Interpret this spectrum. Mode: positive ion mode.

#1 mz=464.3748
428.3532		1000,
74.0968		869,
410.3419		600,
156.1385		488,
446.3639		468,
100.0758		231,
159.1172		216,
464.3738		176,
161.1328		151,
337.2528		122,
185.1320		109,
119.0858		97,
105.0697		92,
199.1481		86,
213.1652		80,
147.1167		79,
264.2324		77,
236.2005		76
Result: Peaks explained: 428.3532 C28H46NO2+, 74.0968 C4H12N+. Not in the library, but it fragments like a known compound (CC(CCC(=O)OC1CCNCC1)C1CCC2C3C(O)CC4CC(O)CCC4(C)C3CC(O)C12C) offset by -27.9949 = -CO. Ion C28H50NO4+, neutral C28H49NO4. Treat the relationship as a lead only. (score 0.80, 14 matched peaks). RT = 4.3 min

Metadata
Acquired on: Q Exactive
Study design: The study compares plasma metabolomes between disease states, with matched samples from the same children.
Material: standard mix of compounds
Run type: standard
Method: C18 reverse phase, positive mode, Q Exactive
Extract: methanol-water 1:1
Title: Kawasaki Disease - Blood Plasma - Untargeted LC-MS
